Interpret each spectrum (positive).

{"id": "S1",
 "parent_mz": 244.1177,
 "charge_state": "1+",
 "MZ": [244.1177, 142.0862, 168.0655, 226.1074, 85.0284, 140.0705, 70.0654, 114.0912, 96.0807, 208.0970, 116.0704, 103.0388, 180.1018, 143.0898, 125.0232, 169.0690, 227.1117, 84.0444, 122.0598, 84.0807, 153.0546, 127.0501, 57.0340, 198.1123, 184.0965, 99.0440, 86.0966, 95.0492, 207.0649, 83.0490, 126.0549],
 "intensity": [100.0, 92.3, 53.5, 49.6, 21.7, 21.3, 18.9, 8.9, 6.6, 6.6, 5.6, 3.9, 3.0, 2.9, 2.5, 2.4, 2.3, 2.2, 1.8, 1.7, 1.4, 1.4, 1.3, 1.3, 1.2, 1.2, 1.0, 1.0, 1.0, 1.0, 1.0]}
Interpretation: Ion formula C11H18NO5+; adduct and structure open. Confidence 0.99. RT = 32 s.
Annotated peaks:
- 70.0654 C4H8N+
- 85.0284 C4H5O2+
- 96.0807 C6H10N+
- 103.0388 C4H7O3+
- 114.0912 C6H12NO+
- 116.0704 C5H10NO2+
- 140.0705 C7H10NO2+
- 142.0862 C7H12NO2+
- 168.0655 C8H10NO3+
- 208.0970 C11H14NO3+
- 226.1074 C11H16NO4+
- 244.1177 precursor

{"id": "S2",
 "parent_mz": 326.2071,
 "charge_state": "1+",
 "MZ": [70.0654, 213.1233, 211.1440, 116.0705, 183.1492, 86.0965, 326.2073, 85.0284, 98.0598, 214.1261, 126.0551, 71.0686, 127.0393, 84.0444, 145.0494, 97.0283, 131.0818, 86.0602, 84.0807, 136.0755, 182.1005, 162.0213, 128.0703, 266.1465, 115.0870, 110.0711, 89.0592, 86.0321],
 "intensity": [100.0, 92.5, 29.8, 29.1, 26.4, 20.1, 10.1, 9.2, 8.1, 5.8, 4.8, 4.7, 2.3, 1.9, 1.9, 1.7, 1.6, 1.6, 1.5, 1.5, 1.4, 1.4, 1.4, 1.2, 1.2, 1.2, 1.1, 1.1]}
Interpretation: Likely formula C16H27N3O4 ([M+H]+, ion C16H28N3O4+). Likely class: Polypeptides. Confidence 0.99. RT = 36 s.
Annotated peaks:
- 70.0654 C4H8N+
- 85.0284 C4H5O2+
- 86.0965 C5H12N+
- 98.0598 C5H8NO+
- 116.0705 C5H10NO2+
- 126.0551 C6H8NO2+
- 183.1492 C10H19N2O+
- 211.1440 C11H19N2O2+
- 213.1233 C10H17N2O3+
- 326.2073 precursor
Chance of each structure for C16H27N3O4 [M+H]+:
- Ile-Pro-Pro, CCC(C)C(N)C(=O)N1CCCC1C(=O)N1CCCC1C(=O)O: 56%
- Leu-Pro-Pro, CC(C)CC(N)C(=O)N1CCCC1C(=O)N1CCCC1C(=O)O: 13%
- other: 31%

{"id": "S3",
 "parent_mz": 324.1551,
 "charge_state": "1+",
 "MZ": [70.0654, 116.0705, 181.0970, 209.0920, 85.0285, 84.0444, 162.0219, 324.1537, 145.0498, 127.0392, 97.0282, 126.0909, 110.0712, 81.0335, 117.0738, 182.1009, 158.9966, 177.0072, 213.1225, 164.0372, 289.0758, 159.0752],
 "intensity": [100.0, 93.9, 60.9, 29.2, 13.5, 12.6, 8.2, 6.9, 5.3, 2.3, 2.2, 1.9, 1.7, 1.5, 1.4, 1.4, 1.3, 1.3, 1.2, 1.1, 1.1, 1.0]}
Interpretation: Likely formula C15H21N3O5 ([M+H]+, ion C15H22N3O5+). Confidence 0.97. RT = 37 s.
Annotated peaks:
- 70.0654 C4H8N+
- 84.0444 C4H6NO+
- 85.0285 C4H5O2+
- 116.0705 C5H10NO2+
- 145.0498 C6H9O4+
- 181.0970 C9H13N2O2+
- 209.0920 C10H13N2O3+
- 324.1537 precursor
Chance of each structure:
- O=C1CCC(C(=O)N2CCCC2C(=O)N2CCCC2C(=O)O)N1 as [M+H]+ (in silico): 23%
- Glu-Pro-Pro, NC(CCC(=O)O)C(=O)N1CCCC1C(=O)N1CCCC1C(=O)O as [M+H-H2O]+: 5%
- other: 72%

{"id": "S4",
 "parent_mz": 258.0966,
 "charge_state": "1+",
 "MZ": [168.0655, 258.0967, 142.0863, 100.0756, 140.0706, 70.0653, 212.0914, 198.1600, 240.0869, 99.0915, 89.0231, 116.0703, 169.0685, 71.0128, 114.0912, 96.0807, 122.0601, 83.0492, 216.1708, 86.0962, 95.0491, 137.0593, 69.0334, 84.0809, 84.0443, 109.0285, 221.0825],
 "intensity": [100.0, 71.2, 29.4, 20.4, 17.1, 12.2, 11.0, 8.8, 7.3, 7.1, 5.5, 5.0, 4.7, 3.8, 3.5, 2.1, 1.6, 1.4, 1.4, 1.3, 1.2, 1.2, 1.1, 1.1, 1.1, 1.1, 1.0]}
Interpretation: Likely formula C11H15NO6 ([M+H]+, ion C11H16NO6+). Confidence 0.84. RT = 37 s.
Annotated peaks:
- 70.0653 C4H8N+
- 89.0231 C3H5O3+
- 100.0756 C5H10NO+
- 116.0703 C5H10NO2+
- 140.0706 C7H10NO2+
- 142.0863 C7H12NO2+
- 168.0655 C8H10NO3+
- 212.0914 C10H14NO4+
- 240.0869 C11H14NO5+
- 258.0967 precursor

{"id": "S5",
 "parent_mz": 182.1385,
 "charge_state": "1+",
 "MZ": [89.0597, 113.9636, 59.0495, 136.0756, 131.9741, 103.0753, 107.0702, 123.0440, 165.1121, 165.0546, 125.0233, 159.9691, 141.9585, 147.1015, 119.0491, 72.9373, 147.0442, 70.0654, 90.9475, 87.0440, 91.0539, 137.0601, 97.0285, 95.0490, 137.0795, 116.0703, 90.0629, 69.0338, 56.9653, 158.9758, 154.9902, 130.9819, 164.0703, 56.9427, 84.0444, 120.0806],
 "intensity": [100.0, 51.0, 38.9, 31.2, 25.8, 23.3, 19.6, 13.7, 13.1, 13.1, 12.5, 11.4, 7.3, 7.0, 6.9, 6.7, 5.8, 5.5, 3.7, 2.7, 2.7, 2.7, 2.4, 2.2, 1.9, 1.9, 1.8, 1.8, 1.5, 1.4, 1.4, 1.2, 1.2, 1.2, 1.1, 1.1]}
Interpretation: Likely formula C7H16O4 ([M+NH4]+, ion C7H20NO4+). Likely class: Organooxygen compounds. Confidence 0.98. RT = 32 s.
Annotated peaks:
- 59.0495 C3H7O+
- 89.0597 C4H9O2+
- 103.0753 C5H11O2+
- 107.0702 C4H11O3+
- 147.1015 C7H15O3+
- 165.1121 C7H17O4+
Chance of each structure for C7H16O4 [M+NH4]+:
- Triethylene glycol monomethyl ether, COCCOCCOCCO: 28%
- 1-[2-(2-hydroxyethoxy)ethoxy]propan-2-ol, CC(O)COCCOCCO: 13%
- 3-[2-(2-hydroxyethoxy)ethoxy]propan-1-ol, OCCCOCCOCCO: 7%
- 2-[2-(2-hydroxyethoxy)ethoxy]propan-1-ol, CC(CO)OCCOCCO (in silico): 3%
- other: 49%

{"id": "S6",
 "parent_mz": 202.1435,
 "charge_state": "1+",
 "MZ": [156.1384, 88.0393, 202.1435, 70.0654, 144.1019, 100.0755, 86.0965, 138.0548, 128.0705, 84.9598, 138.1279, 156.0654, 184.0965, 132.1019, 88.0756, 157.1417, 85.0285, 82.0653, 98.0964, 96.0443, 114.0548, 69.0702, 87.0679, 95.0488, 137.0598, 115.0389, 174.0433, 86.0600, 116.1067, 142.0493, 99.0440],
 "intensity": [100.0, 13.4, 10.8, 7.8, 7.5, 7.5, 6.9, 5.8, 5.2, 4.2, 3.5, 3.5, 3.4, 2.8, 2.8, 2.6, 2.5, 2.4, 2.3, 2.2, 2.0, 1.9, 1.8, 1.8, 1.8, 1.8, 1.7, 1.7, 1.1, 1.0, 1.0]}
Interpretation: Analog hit: a known compound | CC(C)CC(NCC(O)C(O)CO)C(=O)O | [M+H]+ | delta -34.0055 | -H2O2. Ion C10H20NO3+, neutral C10H19NO3. Treat the relationship as a lead only. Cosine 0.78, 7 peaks. RT = 29 s.
Annotated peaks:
- 70.0654 C4H8N+
- 86.0965 C5H12N+
- 88.0393 C3H6NO2+
- 98.0964 C6H12N+
- 132.1019 C6H14NO2+
- 138.1279 C9H16N+
- 144.1019 C7H14NO2+
- 156.1384 C9H18NO+
- 202.1435 precursor

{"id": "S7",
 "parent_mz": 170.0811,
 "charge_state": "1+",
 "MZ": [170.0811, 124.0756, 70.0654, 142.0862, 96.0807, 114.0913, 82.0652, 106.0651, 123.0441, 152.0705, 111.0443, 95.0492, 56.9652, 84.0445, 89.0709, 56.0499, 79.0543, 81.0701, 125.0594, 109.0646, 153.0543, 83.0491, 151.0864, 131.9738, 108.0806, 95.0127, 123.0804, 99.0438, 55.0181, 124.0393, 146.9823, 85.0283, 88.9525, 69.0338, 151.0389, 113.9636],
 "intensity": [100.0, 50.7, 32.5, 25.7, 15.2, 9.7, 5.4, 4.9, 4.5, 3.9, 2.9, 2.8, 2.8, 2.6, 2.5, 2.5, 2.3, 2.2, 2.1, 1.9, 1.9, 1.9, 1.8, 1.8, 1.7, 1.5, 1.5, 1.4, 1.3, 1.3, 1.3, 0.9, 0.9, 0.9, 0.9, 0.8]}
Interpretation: Ion formula C8H12NO3+; adduct and structure open. Confidence 1.00. RT = 34 s.
Annotated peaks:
- 56.0499 C3H6N+
- 70.0654 C4H8N+
- 79.0543 C6H7+
- 81.0701 C6H9+
- 82.0652 C5H8N+
- 84.0445 C4H6NO+
- 95.0492 C6H7O+
- 96.0807 C6H10N+
- 106.0651 C7H8N+
- 111.0443 C6H7O2+
- 114.0913 C6H12NO+
- 123.0441 C7H7O2+
- 124.0756 C7H10NO+
- 125.0594 C7H9O2+
- 142.0862 C7H12NO2+
- 152.0705 C8H10NO2+
- 170.0811 precursor
Chance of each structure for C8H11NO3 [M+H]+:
- CC1OC(=O)C2CCCN2C1=O: 13%
- other: 87%

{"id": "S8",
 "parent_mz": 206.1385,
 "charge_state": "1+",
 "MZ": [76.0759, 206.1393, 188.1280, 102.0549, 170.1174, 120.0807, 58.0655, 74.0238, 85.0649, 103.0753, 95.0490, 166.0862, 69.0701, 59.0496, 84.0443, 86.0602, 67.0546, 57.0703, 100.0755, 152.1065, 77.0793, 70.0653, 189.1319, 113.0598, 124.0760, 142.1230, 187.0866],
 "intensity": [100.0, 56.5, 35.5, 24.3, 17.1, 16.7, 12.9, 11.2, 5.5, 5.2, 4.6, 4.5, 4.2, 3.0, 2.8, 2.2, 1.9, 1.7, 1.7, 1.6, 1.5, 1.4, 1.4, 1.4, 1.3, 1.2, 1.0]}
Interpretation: C9H19NO4, seen as [M+H]+. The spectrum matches Dexpanthenol, CC(C)(CO)C(O)C(=O)NCCCO (MSI level 2). Class: Lipids and lipid-like molecules / Fatty Acyls. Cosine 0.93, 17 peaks. RT = 31 s.
Annotated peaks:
- 57.0703 C4H9+
- 58.0655 C3H8N+
- 59.0496 C3H7O+
- 67.0546 C5H7+
- 69.0701 C5H9+
- 74.0238 C2H4NO2+
- 76.0759 C3H10NO+
- 84.0443 C4H6NO+
- 85.0649 C5H9O+
- 86.0602 C4H8NO+
- 95.0490 C6H7O+
- 102.0549 C4H8NO2+
- 103.0753 C5H11O2+
- 113.0598 C6H9O2+
- 124.0760 C7H10NO+
- 142.1230 C8H16NO+
- 152.1065 C9H14NO+
- 170.1174 C9H16NO2+
- 188.1280 C9H18NO3+
- 206.1393 precursor

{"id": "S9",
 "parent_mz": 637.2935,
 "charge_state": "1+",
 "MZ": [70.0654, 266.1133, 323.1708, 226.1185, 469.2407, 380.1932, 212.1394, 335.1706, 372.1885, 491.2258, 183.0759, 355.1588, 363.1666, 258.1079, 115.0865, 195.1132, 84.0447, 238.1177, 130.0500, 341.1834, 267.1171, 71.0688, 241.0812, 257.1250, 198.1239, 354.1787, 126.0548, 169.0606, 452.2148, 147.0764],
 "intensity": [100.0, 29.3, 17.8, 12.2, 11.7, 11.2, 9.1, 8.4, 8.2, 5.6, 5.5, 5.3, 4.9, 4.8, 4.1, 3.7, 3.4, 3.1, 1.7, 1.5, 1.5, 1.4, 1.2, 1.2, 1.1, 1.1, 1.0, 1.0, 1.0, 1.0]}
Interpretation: Likely formula C27H40N8O10 ([M+H]+, ion C27H41N8O10+). Likely class: Polypeptides. Confidence 1.00. RT = 36 s.
Annotated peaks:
- 70.0654 C4H8N+
- 115.0865 C5H11N2O+
- 183.0759 C8H11N2O3+
- 212.1394 C10H18N3O2+
- 226.1185 C10H16N3O3+
- 258.1079 C10H16N3O5+
- 266.1133 C12H16N3O4+
- 372.1885 C15H26N5O6+
Chance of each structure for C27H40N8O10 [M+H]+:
- NC(=O)CCC(NC(=O)C(CCC(N)=O)NC(=O)C1CCCN1C(=O)C1CCCN1C(=O)CNC(=O)C1CCC(=O)N1)C(=O)O (in silico): 16%
- other: 84%

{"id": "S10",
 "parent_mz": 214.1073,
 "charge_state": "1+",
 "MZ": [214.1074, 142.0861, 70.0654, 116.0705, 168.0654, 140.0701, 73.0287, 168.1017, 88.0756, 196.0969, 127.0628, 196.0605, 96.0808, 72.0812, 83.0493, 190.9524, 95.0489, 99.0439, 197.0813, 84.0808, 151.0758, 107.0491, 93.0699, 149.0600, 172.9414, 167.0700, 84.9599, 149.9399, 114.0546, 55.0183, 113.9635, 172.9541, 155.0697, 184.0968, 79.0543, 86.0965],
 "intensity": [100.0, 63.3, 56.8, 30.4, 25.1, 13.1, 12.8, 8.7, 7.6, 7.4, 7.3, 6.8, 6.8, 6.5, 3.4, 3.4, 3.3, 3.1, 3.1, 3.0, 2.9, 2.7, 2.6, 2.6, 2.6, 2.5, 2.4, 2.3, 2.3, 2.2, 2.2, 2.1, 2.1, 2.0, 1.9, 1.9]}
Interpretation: Likely formula C10H15NO4 ([M+H]+, ion C10H16NO4+). Likely class: Carboxylic acids and derivatives. Confidence 0.91. RT = 39 s.
Annotated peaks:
- 70.0654 C4H8N+
- 72.0812 C4H10N+
- 73.0287 C3H5O2+
- 83.0493 C5H7O+
- 84.0808 C5H10N+
- 88.0756 C4H10NO+
- 93.0699 C7H9+
- 95.0489 C6H7O+
- 96.0808 C6H10N+
- 99.0439 C5H7O2+
- 107.0491 C7H7O+
- 116.0705 C5H10NO2+
- 140.0701 C7H10NO2+
- 142.0861 C7H12NO2+
- 149.0600 C9H9O2+
- 151.0758 C9H11O2+
- 168.0654 C8H10NO3+
- 168.1017 C9H14NO2+
- 196.0969 C10H14NO3+
- 197.0813 C10H13O4+
- 214.1074 precursor

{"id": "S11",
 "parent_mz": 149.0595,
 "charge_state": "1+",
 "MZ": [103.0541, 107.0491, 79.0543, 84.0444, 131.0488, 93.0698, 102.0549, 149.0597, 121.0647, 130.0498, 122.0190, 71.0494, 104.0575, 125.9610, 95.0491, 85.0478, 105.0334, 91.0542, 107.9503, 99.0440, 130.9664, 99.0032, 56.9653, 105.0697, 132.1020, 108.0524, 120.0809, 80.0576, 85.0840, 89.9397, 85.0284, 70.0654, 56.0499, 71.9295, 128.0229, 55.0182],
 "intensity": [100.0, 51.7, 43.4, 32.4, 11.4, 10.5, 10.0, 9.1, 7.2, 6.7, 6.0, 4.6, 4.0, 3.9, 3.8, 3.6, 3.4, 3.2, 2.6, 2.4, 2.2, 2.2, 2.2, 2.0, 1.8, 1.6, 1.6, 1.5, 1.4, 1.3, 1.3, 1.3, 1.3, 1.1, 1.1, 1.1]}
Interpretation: Likely formula C9H8O2 ([M+H]+, ion C9H9O2+). Confidence 0.97. RT = 30 s.
Annotated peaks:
- 79.0543 C6H7+
- 93.0698 C7H9+
- 103.0541 C8H7+
- 107.0491 C7H7O+
- 121.0647 C8H9O+
- 131.0488 C9H7O+
- 149.0597 precursor

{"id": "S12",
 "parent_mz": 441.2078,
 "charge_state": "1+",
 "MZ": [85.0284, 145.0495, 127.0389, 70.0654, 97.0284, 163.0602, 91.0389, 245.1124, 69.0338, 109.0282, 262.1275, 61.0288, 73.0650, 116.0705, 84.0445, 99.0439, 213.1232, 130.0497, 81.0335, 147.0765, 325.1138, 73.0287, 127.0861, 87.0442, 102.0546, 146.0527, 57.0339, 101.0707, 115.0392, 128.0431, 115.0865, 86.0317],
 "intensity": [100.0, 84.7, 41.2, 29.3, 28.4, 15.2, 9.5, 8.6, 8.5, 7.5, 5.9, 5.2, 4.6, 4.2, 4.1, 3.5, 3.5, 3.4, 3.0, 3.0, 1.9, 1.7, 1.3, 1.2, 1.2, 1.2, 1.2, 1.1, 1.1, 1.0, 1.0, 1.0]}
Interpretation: Likely formula C17H29NO11 ([M+NH4]+, ion C17H33N2O11+). Likely class: Organooxygen compounds. Confidence 0.98. RT = 35 s.
Annotated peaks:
- 61.0288 C2H5O2+
- 69.0338 C4H5O+
- 70.0654 C4H8N+
- 73.0650 C4H9O+
- 84.0445 C4H6NO+
- 85.0284 C4H5O2+
- 91.0389 C3H7O3+
- 97.0284 C5H5O2+
- 109.0282 C6H5O2+
- 116.0705 C5H10NO2+
- 127.0389 C6H7O3+
- 145.0495 C6H9O4+
- 163.0602 C6H11O5+
- 245.1124 C10H17N2O5+
- 262.1275 C11H20NO6+
Chance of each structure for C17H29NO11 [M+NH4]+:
- Neolinustatin, CCC(C)(C#N)OC1OC(COC2OC(CO)C(O)C(O)C2O)C(O)C(O)C1O: 15%
- other: 85%

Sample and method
Source: Homo sapiens
Instrument: Q Exactive
Preparation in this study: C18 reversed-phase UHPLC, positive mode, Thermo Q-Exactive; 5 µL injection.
This injection: time: 10:00; method: C18 reversed-phase, positive mode, Q Exactive
Data set: SEED - - part 1 Jan 2018
Repository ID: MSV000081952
